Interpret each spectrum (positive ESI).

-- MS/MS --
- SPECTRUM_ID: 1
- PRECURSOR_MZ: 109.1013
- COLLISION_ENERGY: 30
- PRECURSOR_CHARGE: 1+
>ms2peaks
(109.101 : 100) = precursor; (67.055 : 100) = C5H7+ (loss of C3H6); (81.071 : 55) = C6H9+ (loss of C2H4); (79.055 : 45) = C6H7+ (loss of C2H6); (105.886 : 17)
Annotation: Composition C8H13+; not identified further. Estimated probability 1.00. Retention time: 6.1 min.

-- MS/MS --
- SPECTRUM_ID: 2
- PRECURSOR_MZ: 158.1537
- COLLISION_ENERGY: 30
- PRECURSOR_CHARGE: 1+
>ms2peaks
(158.155 : 100) = precursor; (72.045 : 46) = C3H6NO+ (loss of C6H14); (73.040 : 24); (114.055 : 21); (102.092 : 18) = C5H12NO+ (loss of C4H8)
(84.961 : 13); (95.086 : 4) = C7H11+ (loss of C2H9NO); (57.071 : 3) = C4H9+; (111.969 : 3); (113.061 : 3)
(69.071 : 3) = C5H9+ (loss of C4H11NO); (97.102 : 3) = C7H13+ (loss of C2H7NO); (71.050 : 2) = C4H7O+ (loss of C5H13N); (81.071 : 2) = C6H9+ (loss of C3H11NO); (111.081 : 2)
(70.943 : 2); (61.041 : 2); (100.040 : 2); (96.963 : 2); (70.030 : 2)
(139.076 : 2); (93.071 : 1); (55.055 : 1); (74.044 : 1); (123.080 : 1)
(53.039 : 1); (90.977 : 1); (58.066 : 1)
Annotation: Ion C9H20NO+, likely [M+H]+ of C9H19NO; structure open. Estimated probability 0.91. Retention time: 5.6 min.

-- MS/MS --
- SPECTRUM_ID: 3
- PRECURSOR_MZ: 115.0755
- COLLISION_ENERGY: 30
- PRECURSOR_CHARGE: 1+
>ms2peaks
(69.071 : 100) = C5H9+ (loss of CH2O2); (97.065 : 32) = C6H9O+ (loss of H2O); (73.066 : 19) = C4H9O+ (loss of C2H2O); (115.075 : 17) = precursor; (88.076 : 11)
(70.066 : 6); (55.055 : 3)
Annotation: Ion C6H11O2+, likely [M+H]+ of C6H10O2; structure open. Estimated probability 0.97. Retention time: 6.1 min.

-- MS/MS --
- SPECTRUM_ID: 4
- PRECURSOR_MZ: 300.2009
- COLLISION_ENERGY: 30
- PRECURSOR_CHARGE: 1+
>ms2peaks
(89.061 : 100) = C4H9O2+ (piece *CCOCCO); (133.087 : 71) = C6H13O3+ (piece *CCOCCOCCO); (283.174 : 17); (177.111 : 17); (272.857 : 12)
(254.846 : 8); (57.071 : 6) = C4H9+; (70.066 : 6); (71.086 : 5) = C5H11+; (239.149 : 4) = C10H23O6+ (piece *OCCOCCOCCOCCOCCO)
(195.122 : 4); (87.045 : 3); (85.102 : 3); (244.862 : 3); (90.064 : 2)
(95.086 : 2); (83.086 : 2); (69.071 : 2); (243.855 : 2)
Annotation: Hexaethylene glycol, OCCOCCOCCOCCOCCOCCO; C12H26O7, [M+NH4]+. No standard was run. Estimated probability 0.91. Retention time: 6.1 min.
Possible structures for C12H26O7 [M+NH4]+ (probability): 91% Hexaethylene glycol, OCCOCCOCCOCCOCCOCCO; 9% none of these

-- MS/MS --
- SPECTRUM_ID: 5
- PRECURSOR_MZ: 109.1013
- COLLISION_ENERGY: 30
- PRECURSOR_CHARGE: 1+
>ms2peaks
(67.055 : 100) = C5H7+ (loss of C3H6); (109.101 : 97) = precursor; (81.071 : 67) = C6H9+ (loss of C2H4); (79.055 : 24) = C6H7+ (loss of C2H6)
Annotation: Composition C8H13+; not identified further. Estimated probability 1.00. Retention time: 5.9 min.

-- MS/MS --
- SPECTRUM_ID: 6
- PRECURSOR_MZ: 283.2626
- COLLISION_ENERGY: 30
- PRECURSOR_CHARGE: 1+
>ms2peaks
(57.071 : 100) = C4H9+; (83.086 : 97) = C6H11+; (71.086 : 92) = C5H11+; (95.086 : 70) = C7H11+; (81.071 : 67) = C6H9+
(254.884 : 64); (89.061 : 62); (69.071 : 51) = C5H9+; (121.101 : 50) = C9H13+; (85.102 : 49) = C6H13+
(283.264 : 48) = precursor; (135.118 : 44) = C10H15+; (109.101 : 43) = C8H13+; (264.871 : 42); (107.086 : 39) = C8H11+
(97.102 : 39) = C7H13+; (149.132 : 38) = C11H17+; (255.883 : 34); (236.879 : 34); (208.885 : 33)
(247.241 : 32); (91.058 : 31); (55.055 : 31) = C4H7+; (226.895 : 30); (58.066 : 29)
(218.868 : 29); (111.118 : 28) = C8H15+; (123.117 : 27) = C9H15+
Annotation: Composition C18H35O2+; not identified further. Estimated probability 1.00. Retention time: 5.8 min.

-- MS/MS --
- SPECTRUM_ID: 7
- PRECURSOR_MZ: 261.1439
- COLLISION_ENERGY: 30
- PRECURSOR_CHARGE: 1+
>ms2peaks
(86.097 : 100) = C5H12N+; (132.102 : 80) = C6H14NO2+; (198.113 : 22) = C10H16NO3+ (loss of CH5NO2); (84.045 : 20) = C4H6NO+; (130.050 : 17) = C5H8NO3+
(244.119 : 17) = C11H18NO5+ (loss of NH3); (170.118 : 3) = C9H16NO2+ (loss of C2H5NO3)
Annotation: Level 2: gamma-Glutamylleucine | C11H20N2O5 | [M+H]+ | CC(C)CC(NC(=O)CCC(N)C(=O)O)C(=O)O No standard was run, so an isomer is possible. Retention time: 5.6 min.

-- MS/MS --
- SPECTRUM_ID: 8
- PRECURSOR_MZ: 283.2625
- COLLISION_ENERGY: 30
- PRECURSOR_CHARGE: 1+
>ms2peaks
(89.060 : 100); (133.087 : 48); (57.071 : 30) = C4H9+; (71.086 : 28) = C5H11+; (95.086 : 25) = C7H11+
(97.102 : 23) = C7H13+; (254.884 : 23); (283.264 : 22) = precursor; (83.086 : 21) = C6H11+; (81.071 : 19) = C6H9+
(69.071 : 17) = C5H9+; (135.116 : 16); (109.101 : 14) = C8H13+; (255.883 : 13); (121.101 : 13) = C9H13+
(85.102 : 13) = C6H13+; (208.883 : 12); (149.132 : 11) = C11H17+; (107.086 : 11) = C8H11+; (58.066 : 11)
(91.059 : 10); (236.879 : 10); (111.117 : 10) = C8H15+; (59.032 : 9); (264.876 : 9)
(93.071 : 9) = C7H9+; (226.895 : 8); (67.055 : 8) = C5H7+
Annotation: Composition C18H35O2+; not identified further. Estimated probability 1.00. Retention time: 6.3 min.

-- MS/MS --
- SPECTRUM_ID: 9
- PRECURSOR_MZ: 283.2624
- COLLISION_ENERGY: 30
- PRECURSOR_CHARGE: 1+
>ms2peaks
(57.071 : 100) = C4H9+; (254.888 : 87); (71.086 : 83) = C5H11+; (69.071 : 68) = C5H9+; (95.086 : 67) = C7H11+
(283.264 : 63) = precursor; (97.102 : 53) = C7H13+; (109.101 : 53) = C8H13+; (264.871 : 51); (85.102 : 47) = C6H13+
(236.879 : 46); (135.118 : 42) = C10H15+; (58.066 : 39); (83.086 : 37) = C6H11+; (81.071 : 34) = C6H9+
(226.895 : 33); (255.883 : 33); (61.011 : 31); (149.132 : 30) = C11H17+; (55.055 : 29) = C4H7+
(89.061 : 26); (71.887 : 25); (121.102 : 25) = C9H13+; (77.042 : 25); (75.027 : 24)
(123.117 : 23) = C9H15+; (91.058 : 22); (208.885 : 20)
Annotation: Composition C18H35O2+; not identified further. Estimated probability 1.00. Retention time: 5.6 min.

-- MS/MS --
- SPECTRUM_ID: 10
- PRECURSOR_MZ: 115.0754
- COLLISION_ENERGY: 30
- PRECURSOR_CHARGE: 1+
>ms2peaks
(69.071 : 100) = C5H9+ (loss of CH2O2); (97.065 : 28) = C6H9O+ (loss of H2O); (73.066 : 18) = C4H9O+ (loss of C2H2O); (115.076 : 15) = precursor; (88.076 : 8)
(70.066 : 6); (55.055 : 3)
Annotation: Ion C6H11O2+, likely [M+H]+ of C6H10O2; structure open. Estimated probability 0.97. Retention time: 5.8 min.

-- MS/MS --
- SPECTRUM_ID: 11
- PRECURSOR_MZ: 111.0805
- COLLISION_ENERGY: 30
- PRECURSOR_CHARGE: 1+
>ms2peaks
(111.081 : 100) = precursor; (55.055 : 48) = C4H7+ (loss of C3H4O); (69.071 : 42) = C5H9+ (loss of C2H2O); (71.016 : 41); (93.071 : 33) = C7H9+ (loss of H2O)
(83.086 : 17) = C6H11+ (loss of CO)
Annotation: Composition C7H11O+; not identified further. Estimated probability 0.90. Retention time: 5.6 min.
Possible structures (probability): 14% 3,4-dimethylcyclopenta-1,3-dien-1-ol, CC1=C(C)CC(O)=C1 as [M+H]+; 6% hepta-4,5-dien-3-one, CC=C=CC(=O)CC as [M+H]+; 4% 5-propyloxolan-2-one, CCCC1CCC(=O)O1 as [M+H-H2O]+; 3% 3-ethenylpent-4-en-2-one, C=CC(C=C)C(C)=O as [M+H]+; 73% none of these

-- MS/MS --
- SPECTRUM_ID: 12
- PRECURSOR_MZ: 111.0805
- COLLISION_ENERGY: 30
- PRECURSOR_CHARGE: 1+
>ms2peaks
(111.081 : 100) = precursor; (55.055 : 46) = C4H7+ (loss of C3H4O); (69.071 : 27) = C5H9+ (loss of C2H2O); (83.050 : 25) = C5H7O+ (loss of C2H4); (93.071 : 18) = C7H9+ (loss of H2O)
Annotation: Ion C7H11O+, likely [M+H]+ of C7H10O; structure open. Estimated probability 0.91. Retention time: 6.5 min.

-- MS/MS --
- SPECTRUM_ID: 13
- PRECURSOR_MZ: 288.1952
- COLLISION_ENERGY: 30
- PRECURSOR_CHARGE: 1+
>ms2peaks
(119.086 : 100) = C9H11+; (135.081 : 37) = C9H11O+; (107.049 : 23) = C7H7O+; (69.071 : 13) = C5H9+; (254.888 : 13)
(226.895 : 11); (111.118 : 10) = C8H15+; (208.883 : 9); (274.855 : 8); (264.871 : 8)
(282.884 : 7); (236.879 : 6); (243.152 : 6); (57.071 : 6) = C4H9+; (58.066 : 5)
(91.054 : 5) = C7H7+; (72.884 : 4); (167.072 : 4); (95.049 : 4); (125.061 : 3)
Annotation: Ion C18H26NO2+, likely [M+NH4]+ of C18H22O2; structure open. Class: Benzene and substituted derivatives. Estimated probability 0.92. Retention time: 5.7 min.
Possible structures for C18H22O2 [M+NH4]+ (probability): 10% Dicumyl peroxide, CC(C)(OOC(C)(C)c1ccccc1)c1ccccc1; 90% none of these

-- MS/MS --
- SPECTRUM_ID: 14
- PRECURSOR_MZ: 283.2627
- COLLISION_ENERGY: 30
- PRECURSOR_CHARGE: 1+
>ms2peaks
(89.061 : 100); (133.086 : 29); (57.071 : 12) = C4H9+; (71.086 : 12) = C5H11+; (95.086 : 10) = C7H11+
(283.264 : 10) = precursor; (83.086 : 9) = C6H11+; (81.071 : 9) = C6H9+; (69.071 : 9) = C5H9+; (254.884 : 8)
(97.102 : 7) = C7H13+; (121.101 : 7) = C9H13+; (149.132 : 7) = C11H17+; (236.879 : 6); (109.101 : 6) = C8H13+
(177.113 : 6); (135.118 : 5) = C10H15+; (226.895 : 5); (85.102 : 5) = C6H13+; (255.883 : 4)
(75.027 : 4); (123.117 : 4) = C9H15+; (67.055 : 4); (208.883 : 3); (264.871 : 3)
(228.875 : 3); (58.066 : 3); (55.055 : 3)
Annotation: Composition C18H35O2+; not identified further. Estimated probability 1.00. Retention time: 6.1 min.

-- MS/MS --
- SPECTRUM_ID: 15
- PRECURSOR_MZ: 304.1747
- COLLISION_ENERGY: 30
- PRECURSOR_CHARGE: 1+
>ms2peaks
(111.117 : 100) = C8H15+; (69.071 : 27) = C5H9+; (127.076 : 24) = C7H11O2+; (101.060 : 19) = C5H9O2+; (185.117 : 18)
(167.107 : 16) = C10H15O2+; (103.039 : 16) = C4H7O3+; (88.076 : 15); (169.087 : 13) = C9H13O3+; (251.129 : 11) = C14H19O4+ (loss of 2 H2O + NH3)
(125.060 : 10) = C7H9O2+; (183.100 : 10); (139.111 : 9) = C9H15O+; (201.866 : 9); (219.875 : 9)
(199.168 : 8); (123.080 : 8) = C8H11O+; (233.269 : 8); (217.267 : 8); (59.000 : 7)
Annotation: Ion C14H26NO6+, likely [M+NH4]+ of C14H22O6; structure open. Estimated probability 0.92. Retention time: 6.1 min.

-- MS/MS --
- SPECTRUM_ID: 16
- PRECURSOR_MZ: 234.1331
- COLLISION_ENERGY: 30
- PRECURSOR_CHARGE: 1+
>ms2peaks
(104.072 : 100) = C4H10NO2+; (86.097 : 47) = C5H12N+; (97.065 : 18) = C6H9O+; (199.096 : 18); (216.123 : 17) = C10H18NO4+ (loss of H2O)
(171.103 : 13) = C9H15O3+ (loss of CH5NO2); (202.107 : 12) = C9H16NO4+ (loss of CH4O); (190.123 : 11); (157.087 : 10) = C8H13O3+ (loss of C2H7NO2); (139.075 : 10) = C8H11O2+ (loss of C2H9NO3)
(217.106 : 10); (184.096 : 9); (111.044 : 8) = C6H7O2+; (58.066 : 8) = C3H8N+; (130.050 : 8) = C5H8NO3+
(153.090 : 7); (72.045 : 6) = C3H6NO+; (189.139 : 6); (179.109 : 6); (181.087 : 6) = C10H13O3+ (loss of 2 H2O + NH3)
(113.060 : 6) = C6H9O2+; (103.076 : 5) = C5H11O2+; (95.086 : 5) = C7H11+; (69.071 : 4) = C5H9+; (173.081 : 4) = C8H13O4+ (loss of C2H7NO)
(188.073 : 4); (125.097 : 4); (198.114 : 3)
Annotation: Ion C10H20NO5+, likely [M+H]+ of C10H19NO5; structure open. Estimated probability 0.98. Retention time: 6.3 min.
Possible structures for C10H19NO5 [M+H]+ (probability): 49% Methyl pantothenate, COC(=O)CCNC(=O)C(O)C(C)(C)CO; 6% 4-aminobutanoyl (2R)-2,4-dihydroxy-3,3-dimethylbutanoate, CC(C)(CO)C(O)C(=O)OC(=O)CCCN; 45% none of these

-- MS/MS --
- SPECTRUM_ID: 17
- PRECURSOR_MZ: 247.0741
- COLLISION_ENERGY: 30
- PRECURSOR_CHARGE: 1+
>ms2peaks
(114.038 : 100) = C5H8NS+; (130.032 : 96) = C5H8NOS+; (85.029 : 76) = C4H5O2+; (90.055 : 70) = C3H8NO2+; (247.075 : 47) = precursor
(201.068 : 46); (229.065 : 35) = C9H13N2O3S+ (loss of H2O); (183.077 : 25) = C8H11N2O3+ (loss of CH4OS); (84.045 : 23) = C4H6NO+; (58.066 : 17)
(187.096 : 16); (112.022 : 13) = C5H6NS+; (202.122 : 12); (140.017 : 12) = C6H6NOS+; (157.042 : 11)
(60.082 : 10) = C3H10N+; (169.087 : 9) = C9H13O3+ (loss of H2N2OS); (69.071 : 8) = C5H9+; (208.883 : 8); (203.156 : 7)
(111.044 : 7) = C6H7O2+; (188.100 : 7); (189.021 : 6); (139.076 : 6) = C8H11O2+; (121.101 : 6) = C9H13+
(109.101 : 6) = C8H13+; (128.837 : 6); (102.038 : 6) = C4H8NS+
Annotation: Composition C9H15N2O4S+; not identified further. Estimated probability 0.96. Retention time: 6.0 min.

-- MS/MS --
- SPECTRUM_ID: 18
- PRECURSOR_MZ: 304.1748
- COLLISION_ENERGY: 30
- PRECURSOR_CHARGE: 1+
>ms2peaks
(111.118 : 100) = C8H15+; (127.076 : 47) = C7H11O2+; (169.087 : 46) = C9H13O3+; (185.116 : 32); (139.111 : 29)
(70.055 : 26); (101.060 : 24) = C5H9O2+; (103.039 : 24) = C4H7O3+; (69.071 : 23) = C5H9+; (251.129 : 19) = C14H19O4+ (loss of 2 H2O + NH3)
(167.107 : 18) = C10H15O2+; (183.100 : 13); (201.866 : 12); (269.138 : 12); (165.091 : 12) = C10H13O2+
(287.082 : 10); (125.060 : 10) = C7H9O2+; (157.123 : 9) = C9H17O2+; (199.170 : 8) = C12H23O2+; (88.076 : 8)
(242.120 : 8); (121.101 : 7) = C9H13+; (58.066 : 7); (109.065 : 7) = C7H9O+; (195.874 : 7)
(177.069 : 7); (219.875 : 6); (123.117 : 6) = C9H15+
Annotation: Ion C14H26NO6+, likely [M+NH4]+ of C14H22O6; structure open. Estimated probability 0.95. Retention time: 6.4 min.

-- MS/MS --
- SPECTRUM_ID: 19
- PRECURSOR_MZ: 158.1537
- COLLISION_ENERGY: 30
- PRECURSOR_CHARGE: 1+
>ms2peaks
(158.155 : 100) = precursor; (72.045 : 46) = C3H6NO+ (loss of C6H14); (114.055 : 22); (102.092 : 18) = C5H12NO+ (loss of C4H8); (84.961 : 18)
(73.040 : 8); (95.086 : 6) = C7H11+ (loss of C2H9NO); (111.969 : 3); (57.071 : 3) = C4H9+; (97.066 : 3)
(111.081 : 2); (81.071 : 2) = C6H9+ (loss of C3H11NO); (69.071 : 2) = C5H9+ (loss of C4H11NO); (71.050 : 2) = C4H7O+ (loss of C5H13N); (70.943 : 2)
(141.091 : 2); (102.971 : 2); (90.977 : 2); (96.963 : 1); (113.060 : 1)
(100.040 : 1); (70.030 : 1); (55.055 : 1); (139.111 : 1); (93.071 : 1)
(99.044 : 1); (135.086 : 1); (125.985 : 1)
Annotation: Ion C9H20NO+, likely [M+H]+ of C9H19NO; structure open. Estimated probability 0.91. Retention time: 6.4 min.

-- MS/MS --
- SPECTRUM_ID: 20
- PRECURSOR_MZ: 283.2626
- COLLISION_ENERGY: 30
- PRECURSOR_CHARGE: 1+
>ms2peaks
(89.061 : 100); (57.071 : 44) = C4H9+; (133.087 : 38); (95.086 : 31) = C7H11+; (81.071 : 30) = C6H9+
(283.264 : 28) = precursor; (254.884 : 24); (97.102 : 22) = C7H13+; (85.102 : 22) = C6H13+; (83.086 : 22) = C6H11+
(121.101 : 21) = C9H13+; (69.071 : 20) = C5H9+; (109.101 : 20) = C8H13+; (226.895 : 20); (236.879 : 20)
(71.086 : 19) = C5H11+; (264.876 : 18); (149.132 : 16) = C11H17+; (135.116 : 15); (174.077 : 14)
(91.058 : 13); (255.883 : 13); (107.086 : 13) = C8H11+; (208.883 : 11); (265.252 : 11)
(247.241 : 10); (177.165 : 10); (55.055 : 9) = C4H7+
Annotation: Composition C18H35O2+; not identified further. Estimated probability 1.00. Retention time: 5.9 min.

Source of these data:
Organism: Homo sapiens
Instrument: Agilent 6545 QTOF
Genotype: control (empty vector)
Extract: 80% methanol
Strain: MDA-MB-231
Material: breast cancer cells
Sample: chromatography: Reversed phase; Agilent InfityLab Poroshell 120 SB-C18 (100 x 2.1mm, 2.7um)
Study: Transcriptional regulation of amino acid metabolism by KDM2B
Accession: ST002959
